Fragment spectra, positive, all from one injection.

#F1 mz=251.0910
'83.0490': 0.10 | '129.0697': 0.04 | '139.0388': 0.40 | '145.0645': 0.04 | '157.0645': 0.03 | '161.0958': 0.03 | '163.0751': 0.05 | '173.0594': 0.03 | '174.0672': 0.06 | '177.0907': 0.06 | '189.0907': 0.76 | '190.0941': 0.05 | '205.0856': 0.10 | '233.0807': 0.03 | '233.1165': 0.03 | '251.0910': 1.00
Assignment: C13H15O5+; most likely C13H14O5 as [M+H]+. No structure assigned. Confidence 0.92. Observed at 249 s.
Peak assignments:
  83.0490 = C5H7O+
  129.0697 = C10H9+
  139.0388 = C7H7O3+
  145.0645 = C10H9O+
  163.0751 = C10H11O2+
  173.0594 = C11H9O2+
  177.0907 = C11H13O2+
  189.0907 = C12H13O2+
  205.0856 = C12H13O3+
  233.0807 = C13H13O4+
  251.0910 = C13H15O5+ (precursor)

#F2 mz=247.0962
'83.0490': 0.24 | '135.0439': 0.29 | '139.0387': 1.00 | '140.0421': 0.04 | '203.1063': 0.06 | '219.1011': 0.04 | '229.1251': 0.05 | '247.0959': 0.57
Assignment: The ion is C14H15O4+. Confidence 1.00. Observed at 250 s.
Peak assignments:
  83.0490 = C5H7O+
  135.0439 = C8H7O2+
  139.0387 = C7H7O3+
  203.1063 = C13H15O2+
  219.1011 = C13H15O3+
  247.0959 = C14H15O4+ (precursor)
Possible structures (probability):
  7% COc1cc(-c2c(C)cccc2O)oc(=O)c1C as [M+H]+ (in silico)
  6% Infectopyrone, COc1cc(C(C)=CC(C)=CC(=O)O)oc(=O)c1C as [M+H-H2O]+
  3% COc1cc(=O)oc(C=CC=CC=CC=O)c1C as [M+H]+ (in silico)
  84% something else

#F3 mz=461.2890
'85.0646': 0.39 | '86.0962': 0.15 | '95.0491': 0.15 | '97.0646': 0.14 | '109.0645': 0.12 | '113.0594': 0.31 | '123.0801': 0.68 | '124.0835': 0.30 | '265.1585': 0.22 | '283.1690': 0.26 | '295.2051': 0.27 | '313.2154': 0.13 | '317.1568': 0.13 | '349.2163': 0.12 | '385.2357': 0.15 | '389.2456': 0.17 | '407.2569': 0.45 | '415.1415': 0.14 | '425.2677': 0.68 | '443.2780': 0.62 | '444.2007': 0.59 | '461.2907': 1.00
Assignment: Precursor ion composition C27H41O6+; no structure assigned. Observed at 253 s.
Peak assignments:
  85.0646 = C5H9O+
  95.0491 = C6H7O+
  97.0646 = C6H9O+
  109.0645 = C7H9O+
  113.0594 = C6H9O2+
  123.0801 = C8H11O+
  283.1690 = C19H23O2+
  295.2051 = C21H27O+
  313.2154 = C21H29O2+
  349.2163 = C24H29O2+
  385.2357 = C24H33O4+
  389.2456 = C27H33O2+
  407.2569 = C27H35O3+
  425.2677 = C27H37O4+
  443.2780 = C27H39O5+
  461.2907 = C27H41O6+ (precursor)

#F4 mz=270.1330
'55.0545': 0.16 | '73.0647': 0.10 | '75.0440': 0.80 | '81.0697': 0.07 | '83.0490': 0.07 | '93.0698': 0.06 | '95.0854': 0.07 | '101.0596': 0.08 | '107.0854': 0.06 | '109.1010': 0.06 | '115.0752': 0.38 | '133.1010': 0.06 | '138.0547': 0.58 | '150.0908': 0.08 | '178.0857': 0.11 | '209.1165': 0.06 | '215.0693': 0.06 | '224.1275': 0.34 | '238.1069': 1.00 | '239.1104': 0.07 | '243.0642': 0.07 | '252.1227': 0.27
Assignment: C13H20NO5+; most likely C13H19NO5 as [M+H]+. No structure assigned. Confidence 0.88. Observed at 247 s.
Peak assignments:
  55.0545 = C4H7+
  73.0647 = C4H9O+
  75.0440 = C3H7O2+
  81.0697 = C6H9+
  83.0490 = C5H7O+
  93.0698 = C7H9+
  95.0854 = C7H11+
  101.0596 = C5H9O2+
  107.0854 = C8H11+
  109.1010 = C8H13+
  115.0752 = C6H11O2+
  133.1010 = C10H13+
  138.0547 = C7H8NO2+
  150.0908 = C9H12NO+
  178.0857 = C10H12NO2+
  209.1165 = C12H17O3+
  224.1275 = C12H18NO3+
  238.1069 = C12H16NO4+
  252.1227 = C13H18NO4+

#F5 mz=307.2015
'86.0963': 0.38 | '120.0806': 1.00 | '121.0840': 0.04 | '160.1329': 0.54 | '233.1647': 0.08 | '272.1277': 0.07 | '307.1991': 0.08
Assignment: C17H27N2O3+; most likely C17H26N2O3 as [M+H]+. No structure assigned. Likely class: Carboxylic acids and derivatives. Confidence 0.98. Observed at 242 s.
Peak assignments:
  86.0963 = C5H12N+
  120.0806 = C8H10N+
  160.1329 = C8H18NO2+
  233.1647 = C14H21N2O+
  307.1991 = C17H27N2O3+ (precursor)
Possible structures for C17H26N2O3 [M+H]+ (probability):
  20% CCOC(=O)C(CC(C)C)NC(=O)C(N)Cc1ccccc1 (in silico)
  80% something else

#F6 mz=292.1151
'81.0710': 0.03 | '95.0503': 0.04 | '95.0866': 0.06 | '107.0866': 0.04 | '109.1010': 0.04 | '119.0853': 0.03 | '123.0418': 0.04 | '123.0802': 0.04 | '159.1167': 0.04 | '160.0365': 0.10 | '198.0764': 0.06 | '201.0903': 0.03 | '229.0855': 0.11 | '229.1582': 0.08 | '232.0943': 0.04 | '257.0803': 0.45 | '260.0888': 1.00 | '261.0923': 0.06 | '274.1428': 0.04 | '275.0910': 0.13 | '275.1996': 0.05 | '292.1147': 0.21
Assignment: C13H19NNaO5+; most likely C13H19NO5 as [M+Na]+. No structure assigned. Confidence 0.90. Observed at 247 s.
Peak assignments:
  123.0418 = C5H8NaO2+
  160.0365 = C7H7NNaO2+
  198.0764 = C9H12NO4+
  260.0888 = C12H15NNaO4+
  292.1147 = C13H19NNaO5+ (precursor)

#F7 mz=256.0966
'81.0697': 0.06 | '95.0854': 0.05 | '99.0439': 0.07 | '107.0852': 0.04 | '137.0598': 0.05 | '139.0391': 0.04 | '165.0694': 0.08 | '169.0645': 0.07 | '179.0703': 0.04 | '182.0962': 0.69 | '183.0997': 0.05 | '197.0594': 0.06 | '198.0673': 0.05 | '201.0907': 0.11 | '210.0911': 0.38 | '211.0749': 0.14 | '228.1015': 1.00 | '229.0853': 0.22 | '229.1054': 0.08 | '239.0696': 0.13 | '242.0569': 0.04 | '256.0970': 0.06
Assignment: The ion is C15H14NO3+. Confidence 0.99. Observed at 237 s.
Peak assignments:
  81.0697 = C6H9+
  99.0439 = C5H7O2+
  137.0598 = C8H9O2+
  139.0391 = C7H7O3+
  165.0694 = C13H9+
  169.0645 = C12H9O+
  179.0703 = C10H11O3+
  182.0962 = C13H12N+
  197.0594 = C13H9O2+
  201.0907 = C13H13O2+
  210.0911 = C14H12NO+
  211.0749 = C14H11O2+
  228.1015 = C14H14NO2+
  229.0853 = C14H13O3+
  239.0696 = C15H11O3+
  256.0970 = C15H14NO3+ (precursor)

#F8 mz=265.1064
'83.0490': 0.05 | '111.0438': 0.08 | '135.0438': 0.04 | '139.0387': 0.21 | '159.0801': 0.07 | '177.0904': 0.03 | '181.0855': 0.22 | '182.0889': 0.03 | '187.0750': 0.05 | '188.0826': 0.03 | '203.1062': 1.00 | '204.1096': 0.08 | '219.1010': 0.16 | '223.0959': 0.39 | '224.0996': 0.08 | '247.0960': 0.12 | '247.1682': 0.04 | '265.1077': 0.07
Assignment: The ion is C14H17O5+. Confidence 1.00. Observed at 244 s.
Peak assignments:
  83.0490 = C5H7O+
  111.0438 = C6H7O2+
  135.0438 = C8H7O2+
  139.0387 = C7H7O3+
  159.0801 = C11H11O+
  181.0855 = C10H13O3+
  187.0750 = C12H11O2+
  203.1062 = C13H15O2+
  219.1010 = C13H15O3+
  223.0959 = C12H15O4+
  247.0960 = C14H15O4+
  265.1077 = C14H17O5+ (precursor)

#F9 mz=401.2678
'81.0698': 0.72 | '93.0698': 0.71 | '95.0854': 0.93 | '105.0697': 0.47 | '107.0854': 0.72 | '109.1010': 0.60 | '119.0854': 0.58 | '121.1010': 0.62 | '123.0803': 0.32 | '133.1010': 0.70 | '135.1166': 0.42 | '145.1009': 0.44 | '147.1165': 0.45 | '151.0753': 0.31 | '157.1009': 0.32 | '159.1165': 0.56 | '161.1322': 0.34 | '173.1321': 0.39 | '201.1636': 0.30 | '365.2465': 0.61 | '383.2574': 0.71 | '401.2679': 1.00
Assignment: The ion is C25H37O4+. Confidence 1.00. Observed at 253 s.
Peak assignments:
  81.0698 = C6H9+
  93.0698 = C7H9+
  95.0854 = C7H11+
  105.0697 = C8H9+
  107.0854 = C8H11+
  109.1010 = C8H13+
  119.0854 = C9H11+
  123.0803 = C8H11O+
  133.1010 = C10H13+
  135.1166 = C10H15+
  145.1009 = C11H13+
  147.1165 = C11H15+
  151.0753 = C9H11O2+
  157.1009 = C12H13+
  159.1165 = C12H15+
  161.1322 = C12H17+
  173.1321 = C13H17+
  201.1636 = C15H21+
  365.2465 = C25H33O2+
  383.2574 = C25H35O3+
  401.2679 = C25H37O4+ (precursor)

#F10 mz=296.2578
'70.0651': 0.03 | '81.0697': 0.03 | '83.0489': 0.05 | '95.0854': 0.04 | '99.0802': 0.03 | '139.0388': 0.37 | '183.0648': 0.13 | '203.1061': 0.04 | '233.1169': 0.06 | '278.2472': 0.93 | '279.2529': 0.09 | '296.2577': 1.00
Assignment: The ion is C18H34NO2+. Confidence 0.99. Observed at 253 s.
Peak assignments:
  83.0489 = C5H7O+
  95.0854 = C7H11+
  278.2472 = C18H32NO+
  296.2577 = C18H34NO2+ (precursor)

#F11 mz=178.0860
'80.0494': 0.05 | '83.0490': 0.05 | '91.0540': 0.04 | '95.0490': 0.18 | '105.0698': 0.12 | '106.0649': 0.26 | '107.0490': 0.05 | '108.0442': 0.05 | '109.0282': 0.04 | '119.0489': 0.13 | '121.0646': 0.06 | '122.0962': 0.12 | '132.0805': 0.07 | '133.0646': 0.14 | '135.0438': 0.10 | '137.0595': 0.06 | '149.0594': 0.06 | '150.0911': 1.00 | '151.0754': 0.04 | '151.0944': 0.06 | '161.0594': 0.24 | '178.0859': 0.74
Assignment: The ion is C10H12NO2+. Possibly formed in the source. Confidence 1.00. Observed at 247 s.
Peak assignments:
  80.0494 = C5H6N+
  83.0490 = C5H7O+
  91.0540 = C7H7+
  95.0490 = C6H7O+
  105.0698 = C8H9+
  106.0649 = C7H8N+
  107.0490 = C7H7O+
  108.0442 = C6H6NO+
  119.0489 = C8H7O+
  121.0646 = C8H9O+
  122.0962 = C8H12N+
  132.0805 = C9H10N+
  133.0646 = C9H9O+
  135.0438 = C8H7O2+
  137.0595 = C8H9O2+
  149.0594 = C9H9O2+
  150.0911 = C9H12NO+
  161.0594 = C10H9O2+
  178.0859 = C10H12NO2+ (precursor)

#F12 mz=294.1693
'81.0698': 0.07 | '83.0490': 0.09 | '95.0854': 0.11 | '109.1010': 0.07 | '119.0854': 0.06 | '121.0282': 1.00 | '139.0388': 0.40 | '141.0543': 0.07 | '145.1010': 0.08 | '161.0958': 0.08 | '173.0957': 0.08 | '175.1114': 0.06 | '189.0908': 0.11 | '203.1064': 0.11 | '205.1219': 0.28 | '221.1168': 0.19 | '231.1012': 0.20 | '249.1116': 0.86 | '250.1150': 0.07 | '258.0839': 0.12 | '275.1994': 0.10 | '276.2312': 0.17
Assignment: The ion is C16H24NO4+. Confidence 0.99. Observed at 254 s.
Peak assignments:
  81.0698 = C6H9+
  83.0490 = C5H7O+
  95.0854 = C7H11+
  109.1010 = C8H13+
  119.0854 = C9H11+
  121.0282 = C7H5O2+
  139.0388 = C7H7O3+
  141.0543 = C7H9O3+
  145.1010 = C11H13+
  161.0958 = C11H13O+
  173.0957 = C12H13O+
  175.1114 = C12H15O+
  189.0908 = C12H13O2+
  203.1064 = C13H15O2+
  205.1219 = C13H17O2+
  221.1168 = C13H17O3+
  231.1012 = C14H15O3+
  249.1116 = C14H17O4+

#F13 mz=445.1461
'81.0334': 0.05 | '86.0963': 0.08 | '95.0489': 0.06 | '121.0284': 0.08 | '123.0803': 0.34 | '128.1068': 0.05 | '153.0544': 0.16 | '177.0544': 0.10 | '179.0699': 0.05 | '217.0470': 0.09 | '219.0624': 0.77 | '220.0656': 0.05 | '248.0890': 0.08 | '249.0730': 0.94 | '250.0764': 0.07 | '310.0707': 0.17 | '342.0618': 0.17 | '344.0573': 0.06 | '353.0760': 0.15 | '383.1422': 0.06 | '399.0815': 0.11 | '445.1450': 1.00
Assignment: C21H26NaO9+; most likely C21H26O9 as [M+Na]+. No structure assigned. Confidence 0.93. Observed at 236 s.
Peak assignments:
  81.0334 = C5H5O+
  95.0489 = C6H7O+
  121.0284 = C7H5O2+
  123.0803 = C8H11O+
  153.0544 = C8H9O3+
  177.0544 = C10H9O3+
  179.0699 = C10H11O3+
  217.0470 = C10H10NaO4+
  219.0624 = C10H12NaO4+
  249.0730 = C11H14NaO5+
  445.1450 = C21H26NaO9+ (precursor)

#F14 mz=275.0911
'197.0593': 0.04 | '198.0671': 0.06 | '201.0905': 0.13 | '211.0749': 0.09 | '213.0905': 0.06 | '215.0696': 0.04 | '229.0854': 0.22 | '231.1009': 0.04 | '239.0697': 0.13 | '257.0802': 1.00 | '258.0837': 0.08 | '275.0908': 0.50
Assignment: The ion is C15H15O5+. Likely class: Benzopyrans. Confidence 1.00. Observed at 234 s.
Peak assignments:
  197.0593 = C13H9O2+
  201.0905 = C13H13O2+
  211.0749 = C14H11O2+
  213.0905 = C14H13O2+
  229.0854 = C14H13O3+
  239.0697 = C15H11O3+
  257.0802 = C15H13O4+
  275.0908 = C15H15O5+ (precursor)

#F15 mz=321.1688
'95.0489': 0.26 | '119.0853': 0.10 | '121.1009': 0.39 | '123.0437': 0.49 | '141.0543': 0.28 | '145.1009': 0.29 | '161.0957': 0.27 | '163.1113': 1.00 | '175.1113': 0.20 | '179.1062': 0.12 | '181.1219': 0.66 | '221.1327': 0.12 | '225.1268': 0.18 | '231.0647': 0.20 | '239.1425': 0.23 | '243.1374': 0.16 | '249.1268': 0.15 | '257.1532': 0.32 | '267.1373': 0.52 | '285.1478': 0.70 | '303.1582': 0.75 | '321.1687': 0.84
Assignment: C18H25O5+; most likely C18H24O5 as [M+H]+. No structure assigned. Confidence 0.97. Observed at 231 s.
Peak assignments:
  95.0489 = C6H7O+
  119.0853 = C9H11+
  123.0437 = C7H7O2+
  141.0543 = C7H9O3+
  145.1009 = C11H13+
  161.0957 = C11H13O+
  163.1113 = C11H15O+
  175.1113 = C12H15O+
  179.1062 = C11H15O2+
  181.1219 = C11H17O2+
  221.1327 = C17H17+
  225.1268 = C16H17O+
  239.1425 = C17H19O+
  243.1374 = C16H19O2+
  249.1268 = C18H17O+
  257.1532 = C17H21O2+
  267.1373 = C18H19O2+
  285.1478 = C18H21O3+
  303.1582 = C18H23O4+
  321.1687 = C18H25O5+ (precursor)
Possible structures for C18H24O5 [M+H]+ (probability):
  4% CC12CCC3C(CCC4(O)C(O)C(=O)C=CC34O)C1CCC2=O
  3% Tricycloalternarene L, CC(CCC(=O)O)C1=CCC2(C)OC3=C(CC12)C(=O)CCC3O
  3% Tricycloalternarene a, CC(CCC(=O)O)C1=CCC2(C)OC3=C(CC12)C(=O)C(O)CC3
  90% something else

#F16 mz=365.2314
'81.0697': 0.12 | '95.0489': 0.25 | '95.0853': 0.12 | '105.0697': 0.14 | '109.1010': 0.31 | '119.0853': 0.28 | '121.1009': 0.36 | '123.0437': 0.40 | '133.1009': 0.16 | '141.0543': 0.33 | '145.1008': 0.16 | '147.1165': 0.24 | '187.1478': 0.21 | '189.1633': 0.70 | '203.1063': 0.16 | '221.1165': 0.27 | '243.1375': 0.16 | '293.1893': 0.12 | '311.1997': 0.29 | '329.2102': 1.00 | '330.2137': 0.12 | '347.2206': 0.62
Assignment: C21H33O5+; most likely C21H32O5 as [M+H]+. No structure assigned. Confidence 0.94. Observed at 232 s.
Peak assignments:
  81.0697 = C6H9+
  95.0489 = C6H7O+
  95.0853 = C7H11+
  105.0697 = C8H9+
  109.1010 = C8H13+
  119.0853 = C9H11+
  123.0437 = C7H7O2+
  133.1009 = C10H13+
  141.0543 = C7H9O3+
  145.1008 = C11H13+
  147.1165 = C11H15+
  187.1478 = C14H19+
  189.1633 = C14H21+
  203.1063 = C13H15O2+
  221.1165 = C13H17O3+
  293.1893 = C21H25O+
  311.1997 = C21H27O2+
  329.2102 = C21H29O3+
  347.2206 = C21H31O4+

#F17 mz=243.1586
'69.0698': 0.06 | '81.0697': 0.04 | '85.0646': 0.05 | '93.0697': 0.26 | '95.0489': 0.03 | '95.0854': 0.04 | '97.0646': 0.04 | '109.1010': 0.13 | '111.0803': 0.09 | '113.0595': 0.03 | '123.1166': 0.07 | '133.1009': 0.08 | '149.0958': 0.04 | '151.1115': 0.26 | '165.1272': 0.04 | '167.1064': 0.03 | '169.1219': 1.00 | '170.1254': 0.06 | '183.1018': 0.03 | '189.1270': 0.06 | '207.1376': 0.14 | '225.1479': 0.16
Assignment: C13H23O4+; most likely C13H22O4 as [M+H]+. No structure assigned. Confidence 0.97. Observed at 245 s.
Peak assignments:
  69.0698 = C5H9+
  85.0646 = C5H9O+
  93.0697 = C7H9+
  109.1010 = C8H13+
  111.0803 = C7H11O+
  123.1166 = C9H15+
  133.1009 = C10H13+
  151.1115 = C10H15O+
  165.1272 = C11H17O+
  169.1219 = C10H17O2+
  189.1270 = C13H17O+
  207.1376 = C13H19O2+
  225.1479 = C13H21O3+

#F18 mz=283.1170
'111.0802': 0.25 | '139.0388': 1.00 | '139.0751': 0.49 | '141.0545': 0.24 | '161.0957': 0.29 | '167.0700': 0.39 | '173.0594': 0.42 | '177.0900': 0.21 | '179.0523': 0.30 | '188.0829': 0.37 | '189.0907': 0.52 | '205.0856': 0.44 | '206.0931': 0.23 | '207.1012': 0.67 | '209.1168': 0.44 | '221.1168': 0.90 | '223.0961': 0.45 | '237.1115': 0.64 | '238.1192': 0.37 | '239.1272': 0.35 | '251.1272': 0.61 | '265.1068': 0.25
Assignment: C14H19O6+; most likely C14H18O6 as [M+H]+. No structure assigned. Confidence 0.91. Observed at 252 s.
Peak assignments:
  111.0802 = C7H11O+
  139.0388 = C7H7O3+
  139.0751 = C8H11O2+
  141.0545 = C7H9O3+
  161.0957 = C11H13O+
  167.0700 = C9H11O3+
  173.0594 = C11H9O2+
  177.0900 = C11H13O2+
  188.0829 = C12H12O2+•
  189.0907 = C12H13O2+
  205.0856 = C12H13O3+
  206.0931 = C12H14O3+•
  207.1012 = C12H15O3+
  209.1168 = C12H17O3+
  221.1168 = C13H17O3+
  223.0961 = C12H15O4+
  237.1115 = C13H17O4+
  238.1192 = C13H18O4+•
  239.1272 = C13H19O4+
  265.1068 = C14H17O5+

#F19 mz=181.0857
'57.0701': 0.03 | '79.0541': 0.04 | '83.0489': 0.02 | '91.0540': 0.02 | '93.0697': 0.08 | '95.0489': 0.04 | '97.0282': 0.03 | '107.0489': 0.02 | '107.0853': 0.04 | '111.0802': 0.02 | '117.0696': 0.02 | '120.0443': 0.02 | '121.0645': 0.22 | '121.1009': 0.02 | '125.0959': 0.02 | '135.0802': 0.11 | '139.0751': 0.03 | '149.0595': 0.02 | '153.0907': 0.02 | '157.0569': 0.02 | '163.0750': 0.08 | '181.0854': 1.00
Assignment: The ion is C10H13O3+. Confidence 1.00. Observed at 244 s.
Peak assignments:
  57.0701 = C4H9+
  79.0541 = C6H7+
  83.0489 = C5H7O+
  91.0540 = C7H7+
  93.0697 = C7H9+
  95.0489 = C6H7O+
  97.0282 = C5H5O2+
  107.0489 = C7H7O+
  107.0853 = C8H11+
  111.0802 = C7H11O+
  117.0696 = C9H9+
  121.0645 = C8H9O+
  125.0959 = C8H13O+
  135.0802 = C9H11O+
  139.0751 = C8H11O2+
  149.0595 = C9H9O2+
  153.0907 = C9H13O2+
  163.0750 = C10H11O2+
  181.0854 = C10H13O3+ (precursor)

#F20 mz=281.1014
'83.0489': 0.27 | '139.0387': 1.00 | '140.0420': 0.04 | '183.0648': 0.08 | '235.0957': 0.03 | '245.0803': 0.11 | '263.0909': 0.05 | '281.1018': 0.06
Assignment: C14H17O6+; most likely C14H16O6 as [M+H]+. No structure assigned. Confidence 0.97. Observed at 245 s.
Peak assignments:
  83.0489 = C5H7O+
  139.0387 = C7H7O3+
  183.0648 = C9H11O4+
  245.0803 = C14H13O4+
  263.0909 = C14H15O5+
  281.1018 = C14H17O6+ (precursor)

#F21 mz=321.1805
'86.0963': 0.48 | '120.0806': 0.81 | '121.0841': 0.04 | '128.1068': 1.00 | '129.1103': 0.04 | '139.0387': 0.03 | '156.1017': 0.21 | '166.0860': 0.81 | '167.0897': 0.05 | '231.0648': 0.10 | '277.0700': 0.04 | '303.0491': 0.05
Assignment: C17H25N2O4+; most likely C17H24N2O4 as [M+H]+. No structure assigned. Likely class: Carboxylic acids and derivatives. Confidence 0.99. Observed at 252 s.
Peak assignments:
  86.0963 = C5H12N+
  120.0806 = C8H10N+
  128.1068 = C7H14NO+
  156.1017 = C8H14NO2+
  166.0860 = C9H12NO2+
Possible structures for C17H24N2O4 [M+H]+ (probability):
  20% CC(=O)NC(CC(C)C)C(=O)NC(Cc1ccccc1)C(=O)O
  16% CCC(C)C(NC(C)=O)C(=O)NC(Cc1ccccc1)C(=O)O (in silico)
  64% something else

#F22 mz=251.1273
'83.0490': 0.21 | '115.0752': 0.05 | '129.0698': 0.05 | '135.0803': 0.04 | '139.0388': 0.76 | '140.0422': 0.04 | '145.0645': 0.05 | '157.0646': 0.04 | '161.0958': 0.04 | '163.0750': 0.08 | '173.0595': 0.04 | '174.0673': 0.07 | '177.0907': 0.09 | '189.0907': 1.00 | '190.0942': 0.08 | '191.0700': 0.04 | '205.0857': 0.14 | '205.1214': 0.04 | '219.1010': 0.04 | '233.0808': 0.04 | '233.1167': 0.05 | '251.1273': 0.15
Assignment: C14H19O4+; most likely C14H18O4 as [M+H]+. No structure assigned. Confidence 0.90. Observed at 248 s.
Peak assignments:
  83.0490 = C5H7O+
  115.0752 = C6H11O2+
  129.0698 = C10H9+
  139.0388 = C7H7O3+
  145.0645 = C10H9O+
  163.0750 = C10H11O2+
  173.0595 = C11H9O2+
  177.0907 = C11H13O2+
  189.0907 = C12H13O2+
  191.0700 = C11H11O3+
  205.0857 = C12H13O3+
  205.1214 = C13H17O2+
  233.1167 = C14H17O3+
  251.1273 = C14H19O4+ (precursor)

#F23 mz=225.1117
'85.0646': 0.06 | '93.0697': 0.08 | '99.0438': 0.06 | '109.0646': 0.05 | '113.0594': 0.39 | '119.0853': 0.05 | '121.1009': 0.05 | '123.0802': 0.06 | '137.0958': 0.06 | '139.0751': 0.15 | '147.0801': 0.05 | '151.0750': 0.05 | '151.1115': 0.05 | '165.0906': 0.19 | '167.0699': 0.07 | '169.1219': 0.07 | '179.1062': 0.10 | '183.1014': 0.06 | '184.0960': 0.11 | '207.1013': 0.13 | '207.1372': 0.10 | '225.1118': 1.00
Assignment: The ion is C12H17O4+. Confidence 1.00. Observed at 232 s.
Peak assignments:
  85.0646 = C5H9O+
  93.0697 = C7H9+
  99.0438 = C5H7O2+
  109.0646 = C7H9O+
  113.0594 = C6H9O2+
  119.0853 = C9H11+
  123.0802 = C8H11O+
  137.0958 = C9H13O+
  139.0751 = C8H11O2+
  147.0801 = C10H11O+
  151.0750 = C9H11O2+
  151.1115 = C10H15O+
  165.0906 = C10H13O2+
  167.0699 = C9H11O3+
  169.1219 = C10H17O2+
  179.1062 = C11H15O2+
  183.1014 = C10H15O3+
  207.1013 = C12H15O3+
  225.1118 = C12H17O4+ (precursor)

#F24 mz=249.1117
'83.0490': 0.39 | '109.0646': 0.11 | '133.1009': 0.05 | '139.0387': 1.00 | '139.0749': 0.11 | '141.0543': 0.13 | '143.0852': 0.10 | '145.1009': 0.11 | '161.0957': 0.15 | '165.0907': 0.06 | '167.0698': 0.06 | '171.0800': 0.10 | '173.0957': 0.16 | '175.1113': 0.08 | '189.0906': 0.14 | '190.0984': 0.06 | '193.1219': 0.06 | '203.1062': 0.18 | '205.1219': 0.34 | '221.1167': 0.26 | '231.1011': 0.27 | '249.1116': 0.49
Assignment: The ion is C14H17O4+. Confidence 1.00. Observed at 254 s.
Peak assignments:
  83.0490 = C5H7O+
  109.0646 = C7H9O+
  133.1009 = C10H13+
  139.0387 = C7H7O3+
  139.0749 = C8H11O2+
  141.0543 = C7H9O3+
  143.0852 = C11H11+
  145.1009 = C11H13+
  161.0957 = C11H13O+
  165.0907 = C10H13O2+
  167.0698 = C9H11O3+
  171.0800 = C12H11O+
  173.0957 = C12H13O+
  175.1113 = C12H15O+
  189.0906 = C12H13O2+
  193.1219 = C12H17O2+
  203.1062 = C13H15O2+
  205.1219 = C13H17O2+
  221.1167 = C13H17O3+
  231.1011 = C14H15O3+
  249.1116 = C14H17O4+ (precursor)

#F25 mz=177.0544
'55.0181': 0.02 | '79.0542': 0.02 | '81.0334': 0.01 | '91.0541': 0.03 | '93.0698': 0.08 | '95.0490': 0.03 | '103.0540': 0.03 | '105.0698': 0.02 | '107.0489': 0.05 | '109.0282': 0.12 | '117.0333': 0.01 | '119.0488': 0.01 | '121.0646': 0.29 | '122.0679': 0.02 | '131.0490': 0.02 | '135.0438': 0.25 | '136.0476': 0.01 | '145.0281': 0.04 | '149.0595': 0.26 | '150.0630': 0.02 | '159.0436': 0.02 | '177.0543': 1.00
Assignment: The ion is C10H9O3+. Confidence 1.00. Observed at 241 s.
Peak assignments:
  55.0181 = C3H3O+
  79.0542 = C6H7+
  91.0541 = C7H7+
  93.0698 = C7H9+
  95.0490 = C6H7O+
  103.0540 = C8H7+
  105.0698 = C8H9+
  107.0489 = C7H7O+
  109.0282 = C6H5O2+
  119.0488 = C8H7O+
  121.0646 = C8H9O+
  131.0490 = C9H7O+
  135.0438 = C8H7O2+
  145.0281 = C9H5O2+
  149.0595 = C9H9O2+
  159.0436 = C10H7O2+
  177.0543 = C10H9O3+ (precursor)

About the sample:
Organism: Alternaria
MS platform: Q Exactive
Preparation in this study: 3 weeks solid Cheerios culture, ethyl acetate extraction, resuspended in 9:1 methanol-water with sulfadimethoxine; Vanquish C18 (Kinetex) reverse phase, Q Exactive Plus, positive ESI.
Extract: ethyl acetate
Time: 3 weeks
Method: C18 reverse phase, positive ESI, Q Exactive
Material: fungal culture extract
Study: Chemical and Genetic Fungal Diversity
Tags: LCMS, ALTERNARIA
